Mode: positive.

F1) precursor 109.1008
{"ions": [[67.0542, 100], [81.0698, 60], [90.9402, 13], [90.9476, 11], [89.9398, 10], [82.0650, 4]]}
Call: Composition C8H13+; not identified further. (p = 0.93). Observed at 3.5 min.
Peak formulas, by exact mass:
81.0698: C6H9+ (loss of C2H4)
67.0542: C5H7+ (loss of C3H6)

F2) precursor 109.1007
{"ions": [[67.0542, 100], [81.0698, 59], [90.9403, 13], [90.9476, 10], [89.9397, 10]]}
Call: Composition C8H13+; not identified further. (p = 0.93). Observed at 4.1 min.
Peak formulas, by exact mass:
81.0698: C6H9+ (loss of C2H4)
67.0542: C5H7+ (loss of C3H6)

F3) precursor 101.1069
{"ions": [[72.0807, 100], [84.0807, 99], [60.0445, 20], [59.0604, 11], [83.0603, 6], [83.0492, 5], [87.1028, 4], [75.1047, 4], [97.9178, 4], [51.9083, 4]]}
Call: C5H13N2+; most likely C5H12N2 as [M+H]+. No structure assigned. (p = 0.96). Observed at 8.0 min.
Peak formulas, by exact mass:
84.0807: C5H10N+ (loss of NH3)
72.0807: C4H10N+ (loss of CH3N)
59.0604: C2H7N2+ (loss of C3H6)

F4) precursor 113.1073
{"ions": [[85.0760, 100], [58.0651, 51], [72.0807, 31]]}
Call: Composition C6H13N2+; not identified further. (p = 1.00). Observed at 8.6 min.
Peak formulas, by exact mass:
85.0760: C4H9N2+ (loss of C2H4)
72.0807: C4H10N+ (loss of C2H3N)
58.0651: C3H8N+ (loss of C3H5N)

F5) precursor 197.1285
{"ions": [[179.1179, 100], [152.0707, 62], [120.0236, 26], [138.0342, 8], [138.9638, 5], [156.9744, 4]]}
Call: C10H17N2O2+; most likely C10H16N2O2 as [M+H]+. No structure assigned. (p = 0.90). Observed at 8.7 min.
Peak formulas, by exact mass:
179.1179: C10H15N2O+ (loss of H2O)
152.0707: C8H10NO2+ (loss of C2H7N)

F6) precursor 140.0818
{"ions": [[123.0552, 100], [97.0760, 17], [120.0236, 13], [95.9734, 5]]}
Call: Composition C6H10N3O+; not identified further. (p = 0.97). Observed at 12.2 min.
Peak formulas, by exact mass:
123.0552: C6H7N2O+ (loss of NH3)
97.0760: C5H9N2+ (loss of HNCO)

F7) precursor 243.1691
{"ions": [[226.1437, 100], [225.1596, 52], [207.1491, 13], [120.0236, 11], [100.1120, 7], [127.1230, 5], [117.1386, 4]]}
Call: C12H23N2O3+; most likely C12H22N2O3 as [M+H]+. No structure assigned. (p = 0.86). Observed at 14.3 min.
Peak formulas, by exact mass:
226.1437: C12H20NO3+ (loss of NH3)
225.1596: C12H21N2O2+ (loss of H2O)
207.1491: C12H19N2O+ (loss of 2 H2O)
127.1230: C7H15N2+
117.1386: C6H17N2+
100.1120: C6H14N+
Chance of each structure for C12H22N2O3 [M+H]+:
NCCCCCCNC(=O)CC=CCC(=O)O (in silico) 0.14
none of these 0.86

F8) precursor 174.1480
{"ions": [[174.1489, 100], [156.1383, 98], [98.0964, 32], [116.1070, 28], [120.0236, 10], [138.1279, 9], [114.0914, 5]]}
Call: C9H20NO2+; most likely C9H19NO2 as [M+H]+. No structure assigned. (p = 0.97). Observed at 16.8 min.
Peak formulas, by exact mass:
174.1489: precursor
156.1383: C9H18NO+ (loss of H2O)
138.1279: C9H16N+ (loss of 2 H2O)
116.1070: C6H14NO+ (loss of C3H6O)
114.0914: C6H12NO+ (loss of C3H8O)
98.0964: C6H12N+ (loss of C3H8O2)

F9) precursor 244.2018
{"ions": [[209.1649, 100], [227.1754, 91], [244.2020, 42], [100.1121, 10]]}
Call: C12H26N3O2+; most likely C12H25N3O2 as [M+H]+. No structure assigned. (p = 0.85). Observed at 17.2 min.
Peak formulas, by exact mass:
244.2020: precursor
227.1754: C12H23N2O2+ (loss of NH3)
209.1649: C12H21N2O+ (loss of H2O + NH3)
100.1121: C6H14N+
Chance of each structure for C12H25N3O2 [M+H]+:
N'-(6-aminohexyl)hexanediamide, NCCCCCCNC(=O)CCCCC(N)=O 0.14
none of these 0.86

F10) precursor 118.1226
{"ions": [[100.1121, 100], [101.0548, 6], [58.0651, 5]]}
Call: C6H16NO+; most likely C6H15NO as [M+H]+. No structure assigned. (p = 0.98). Observed at 17.5 min.
Peak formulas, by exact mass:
100.1121: C6H14N+ (loss of H2O)
58.0651: C3H8N+ (loss of C3H8O)

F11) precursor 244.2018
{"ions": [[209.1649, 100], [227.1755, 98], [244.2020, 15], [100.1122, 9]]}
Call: C12H26N3O2+; most likely C12H25N3O2 as [M+H]+. No structure assigned. (p = 0.85). Observed at 17.8 min.
Peak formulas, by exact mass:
244.2020: precursor
227.1755: C12H23N2O2+ (loss of NH3)
209.1649: C12H21N2O+ (loss of H2O + NH3)
100.1122: C6H14N+
Chance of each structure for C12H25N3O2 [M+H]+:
N'-(6-aminohexyl)hexanediamide, NCCCCCCNC(=O)CCCCC(N)=O 0.14
none of these 0.86

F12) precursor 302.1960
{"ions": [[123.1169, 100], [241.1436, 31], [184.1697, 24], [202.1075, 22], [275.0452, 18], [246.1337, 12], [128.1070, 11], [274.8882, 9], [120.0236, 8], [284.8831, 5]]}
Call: C15H28NO5+; most likely C15H27NO5 as [M+H]+. No structure assigned. (p = 0.91). Observed at 20.4 min.
Peak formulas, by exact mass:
246.1337: C11H20NO5+ (loss of C4H8)
241.1436: C13H21O4+ (loss of C2H7NO)
202.1075: C9H16NO4+
184.1697: C11H22NO+
128.1070: C7H14NO+
123.1169: C9H15+
Chance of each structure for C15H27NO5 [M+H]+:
CC1(C)CC(OC(=O)CCC(=O)O)CC(C)(C)N1CCO 0.15
CC1(C)CC(O)CC(C)(C)N1CCOC(=O)CCC(=O)O 0.08
CCON1C(C)(C)CC(OC(=O)CCC(=O)O)CC1(C)C 0.04
CC(O)N1C(C)(C)CC(OC(=O)CCC(=O)O)CC1(C)C 0.04
none of these 0.69

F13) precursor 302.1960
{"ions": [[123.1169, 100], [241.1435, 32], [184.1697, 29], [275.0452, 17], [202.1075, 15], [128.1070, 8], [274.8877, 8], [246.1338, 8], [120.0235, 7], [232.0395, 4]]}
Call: C15H28NO5+; most likely C15H27NO5 as [M+H]+. No structure assigned. Likely class: Fatty Acyls. (p = 0.91). Observed at 20.9 min.
Peak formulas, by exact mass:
246.1338: C11H20NO5+ (loss of C4H8)
241.1435: C13H21O4+ (loss of C2H7NO)
202.1075: C9H16NO4+
184.1697: C11H22NO+
128.1070: C7H14NO+
123.1169: C9H15+
Chance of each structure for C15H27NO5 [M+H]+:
CC1(C)CC(OC(=O)CCC(=O)O)CC(C)(C)N1CCO 0.15
CC1(C)CC(O)CC(C)(C)N1CCOC(=O)CCC(=O)O 0.08
CCON1C(C)(C)CC(OC(=O)CCC(=O)O)CC1(C)C 0.04
CC(O)N1C(C)(C)CC(OC(=O)CCC(=O)O)CC1(C)C 0.04
none of these 0.69

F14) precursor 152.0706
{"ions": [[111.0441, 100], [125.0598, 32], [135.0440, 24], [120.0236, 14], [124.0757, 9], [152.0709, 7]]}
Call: Composition C8H10NO2+; not identified further. (p = 1.00). Observed at 24.3 min.
Peak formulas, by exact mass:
152.0709: precursor
135.0440: C8H7O2+ (loss of NH3)
125.0598: C7H9O2+ (loss of HCN)
124.0757: C7H10NO+ (loss of CO)
111.0441: C6H7O2+ (loss of C2H3N)

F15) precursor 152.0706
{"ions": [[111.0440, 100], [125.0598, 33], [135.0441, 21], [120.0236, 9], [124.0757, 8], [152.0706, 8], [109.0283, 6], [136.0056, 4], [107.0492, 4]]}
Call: Composition C8H10NO2+; not identified further. (p = 1.00). Observed at 24.9 min.
Peak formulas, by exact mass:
152.0706: precursor
135.0441: C8H7O2+ (loss of NH3)
125.0598: C7H9O2+ (loss of HCN)
124.0757: C7H10NO+ (loss of CO)
111.0440: C6H7O2+ (loss of C2H3N)
109.0283: C6H5O2+ (loss of C2H5N)
107.0492: C7H7O+ (loss of CH3NO)

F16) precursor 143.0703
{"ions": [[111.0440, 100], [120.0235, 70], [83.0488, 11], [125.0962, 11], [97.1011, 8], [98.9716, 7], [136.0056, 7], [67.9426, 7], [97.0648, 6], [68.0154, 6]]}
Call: C7H11O3+; most likely C7H10O3 as [M+H]+. No structure assigned. (p = 0.94). Observed at 26.8 min.
Peak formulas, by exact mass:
111.0440: C6H7O2+ (loss of CH4O)
97.0648: C6H9O+ (loss of CH2O2)
83.0488: C5H7O+ (loss of C2H4O2)
Chance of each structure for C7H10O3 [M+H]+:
2-methoxy-3,4-dimethyl-2H-furan-5-one, COC1OC(=O)C(C)=C1C 0.07
5-methoxy-4,5-dimethylfuran-2-one, COC1(C)OC(=O)C=C1C 0.05
mesifurane, COC1=C(C)OC(C)C1=O 0.04
methyl 2-methyl-4-oxopent-2-enoate, COC(=O)C(C)=CC(C)=O 0.03
none of these 0.81

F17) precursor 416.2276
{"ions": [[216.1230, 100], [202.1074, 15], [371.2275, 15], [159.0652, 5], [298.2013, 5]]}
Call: C20H34NO8+; most likely C20H33NO8 as [M+H]+. No structure assigned. (p = 0.93). Observed at 33.9 min.
Peak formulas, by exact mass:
298.2013: C16H28NO4+
216.1230: C10H18NO4+
202.1074: C9H16NO4+
159.0652: C7H11O4+
Chance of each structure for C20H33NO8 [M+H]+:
COC(=O)CCC(=O)OCCN1C(C)(C)CC(OC(=O)CCC(=O)O)CC1(C)C (in silico) 0.17
none of these 0.83

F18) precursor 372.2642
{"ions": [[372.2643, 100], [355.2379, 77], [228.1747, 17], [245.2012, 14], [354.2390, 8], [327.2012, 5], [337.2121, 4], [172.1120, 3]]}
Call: C22H34N3O2+; most likely C22H33N3O2 as [M+H]+. No structure assigned. (p = 0.85). Observed at 37.5 min.
Peak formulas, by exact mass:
372.2643: precursor
355.2379: C22H31N2O2+ (loss of NH3)
245.2012: C16H25N2+
228.1747: C16H22N+
172.1120: C12H14N+

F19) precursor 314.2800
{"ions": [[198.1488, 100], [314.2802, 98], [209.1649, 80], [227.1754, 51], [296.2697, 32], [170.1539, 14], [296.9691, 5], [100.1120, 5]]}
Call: C17H36N3O2+; most likely C17H35N3O2 as [M+H]+. No structure assigned. (p = 0.92). Observed at 38.6 min.
Peak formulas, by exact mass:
314.2802: precursor
296.2697: C17H34N3O+ (loss of H2O)
227.1754: C12H23N2O2+ (loss of C5H13N)
198.1488: C11H20NO2+
170.1539: C10H20NO+
100.1120: C6H14N+
Chance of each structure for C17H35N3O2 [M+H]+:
CCCCCNC(=O)CCCCC(=O)NCCCCCCN (in silico) 0.20
none of these 0.80

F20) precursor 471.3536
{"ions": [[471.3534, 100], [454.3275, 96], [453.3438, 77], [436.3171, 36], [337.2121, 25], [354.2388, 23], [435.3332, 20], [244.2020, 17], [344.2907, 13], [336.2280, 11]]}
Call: Tentative composition C24H47N4O5+. This ion alone may not settle the call. (p = 0.70). Observed at 38.7 min.
Peak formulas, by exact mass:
471.3534: precursor
454.3275: C24H44N3O5+ (loss of NH3)
453.3438: C24H45N4O4+ (loss of H2O)
436.3171: C24H42N3O4+ (loss of H2O + NH3)
435.3332: C24H43N4O3+ (loss of 2 H2O)
354.2388: C18H32N3O4+
344.2907: C18H38N3O3+
336.2280: C20H32O4+•
244.2020: C12H26N3O2+

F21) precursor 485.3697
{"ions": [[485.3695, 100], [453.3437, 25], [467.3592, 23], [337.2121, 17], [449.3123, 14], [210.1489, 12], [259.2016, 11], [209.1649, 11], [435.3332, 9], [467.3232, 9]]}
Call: C25H49N4O5+; most likely C25H48N4O5 as [M+H]+. No structure assigned. (p = 0.97). Observed at 39.4 min.
Peak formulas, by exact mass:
485.3695: precursor
467.3592: C25H47N4O4+ (loss of H2O)
453.3437: C24H45N4O4+ (loss of CH4O)
435.3332: C24H43N4O3+ (loss of CH6O2)
259.2016: C13H27N2O3+
210.1489: C12H20NO2+
209.1649: C12H21N2O+

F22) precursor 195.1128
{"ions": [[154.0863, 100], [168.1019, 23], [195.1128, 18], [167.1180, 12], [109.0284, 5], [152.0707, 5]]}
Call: Composition C10H15N2O2+; not identified further. (p = 0.99). Observed at 40.9 min.
Peak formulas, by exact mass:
195.1128: precursor
168.1019: C9H14NO2+ (loss of HCN)
167.1180: C9H15N2O+ (loss of CO)
154.0863: C8H12NO2+ (loss of C2H3N)
152.0707: C8H10NO2+ (loss of C2H5N)
109.0284: C6H5O2+ (loss of C4H10N2)

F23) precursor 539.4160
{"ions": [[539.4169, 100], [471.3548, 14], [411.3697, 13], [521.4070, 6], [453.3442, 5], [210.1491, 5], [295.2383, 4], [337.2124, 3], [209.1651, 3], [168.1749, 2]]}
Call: C29H55N4O5+; most likely C29H54N4O5 as [M+H]+. No structure assigned. (p = 0.92). Observed at 41.8 min.
Peak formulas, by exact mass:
539.4169: precursor
521.4070: C29H53N4O4+ (loss of H2O)
471.3548: C24H47N4O5+ (loss of C5H8)
453.3442: C24H45N4O4+ (loss of C5H10O)
411.3697: C23H47N4O2+
337.2124: C18H29N2O4+
295.2383: C17H31N2O2+
210.1491: C12H20NO2+
209.1651: C12H21N2O+
168.1749: C11H22N+

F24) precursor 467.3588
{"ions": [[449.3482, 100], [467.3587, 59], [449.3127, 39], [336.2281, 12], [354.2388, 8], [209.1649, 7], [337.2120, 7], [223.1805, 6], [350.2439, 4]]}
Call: C25H47N4O4+; most likely C25H46N4O4 as [M+H]+. No structure assigned. Likely class: Lactams. (p = 0.94). Observed at 43.7 min.
Peak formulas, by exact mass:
467.3587: precursor
449.3482: C25H45N4O3+ (loss of H2O)
354.2388: C18H32N3O4+
350.2439: C19H32N3O3+
337.2120: C18H29N2O4+
336.2281: C18H30N3O3+
223.1805: C13H23N2O+
209.1649: C12H21N2O+
Chance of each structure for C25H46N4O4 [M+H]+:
O=C1CCCCCC(=O)NCCCCCCNC(=O)CCCCC(=O)NCCCCCCN1 (in silico) 0.07
O=C1CCCCC(=O)NCCCCCCNC(=O)CCCCC(=O)NCCCCCCCN1 (in silico) 0.03
none of these 0.90

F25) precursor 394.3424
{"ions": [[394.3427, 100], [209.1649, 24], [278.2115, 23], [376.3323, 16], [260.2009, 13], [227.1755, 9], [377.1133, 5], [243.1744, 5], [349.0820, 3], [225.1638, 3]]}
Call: Tentative composition C23H44N3O2+. (p = 0.65). Observed at 45.6 min.
Peak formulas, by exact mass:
394.3427: precursor
376.3323: C23H42N3O+ (loss of H2O)
278.2115: C17H28NO2+
227.1755: C12H23N2O2+
209.1649: C12H21N2O+

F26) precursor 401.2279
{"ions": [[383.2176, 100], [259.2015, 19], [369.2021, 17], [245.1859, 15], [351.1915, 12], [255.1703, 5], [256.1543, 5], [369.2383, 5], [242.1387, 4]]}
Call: C19H33N2O7+; most likely C19H32N2O7 as [M+H]+. No structure assigned. (p = 0.94). Observed at 46.3 min.
Peak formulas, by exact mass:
383.2176: C19H31N2O6+ (loss of H2O)
369.2021: C18H29N2O6+ (loss of CH4O)
351.1915: C18H27N2O5+ (loss of CH6O2)
259.2015: C13H27N2O3+
256.1543: C13H22NO4+
255.1703: C13H23N2O3+
245.1859: C12H25N2O3+
242.1387: C12H20NO4+

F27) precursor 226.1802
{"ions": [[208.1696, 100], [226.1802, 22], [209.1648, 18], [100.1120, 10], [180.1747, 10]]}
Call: Composition C13H24NO2+; not identified further. (p = 1.00). Observed at 66.3 min.
Peak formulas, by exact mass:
226.1802: precursor
208.1696: C13H22NO+ (loss of H2O)
180.1747: C12H22N+ (loss of CH2O2)
100.1120: C6H14N+

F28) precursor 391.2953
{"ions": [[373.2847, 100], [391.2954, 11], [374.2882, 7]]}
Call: Formula only (level 4): C23H38N2O3, [M+H]+. Observed at 67.5 min.
Peak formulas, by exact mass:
391.2954: precursor
373.2847: C23H37N2O2+ (loss of H2O)

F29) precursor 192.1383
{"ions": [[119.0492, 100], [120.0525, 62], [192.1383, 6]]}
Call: Composition C12H18NO+; not identified further. Likely class: Benzene and substituted derivatives. (p = 1.00). Observed at 68.3 min.
Peak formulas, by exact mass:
192.1383: precursor
119.0492: C8H7O+ (loss of C4H11N)

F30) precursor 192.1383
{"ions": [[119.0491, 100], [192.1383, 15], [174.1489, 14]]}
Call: Composition C12H18NO+; not identified further. (p = 1.00). Observed at 69.2 min.
Peak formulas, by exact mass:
192.1383: precursor
119.0491: C8H7O+ (loss of C4H11N)

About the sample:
Source given for the study: environmental samples
Acquired on: LTQ Orbitrap Velos Pro
Material: stream water
Treatment: DBNPA biocide
Health: hydraulic fracturing impacted
Setting: Alex Branch stream
Microcosm type: biotic
Time: day 0
Project: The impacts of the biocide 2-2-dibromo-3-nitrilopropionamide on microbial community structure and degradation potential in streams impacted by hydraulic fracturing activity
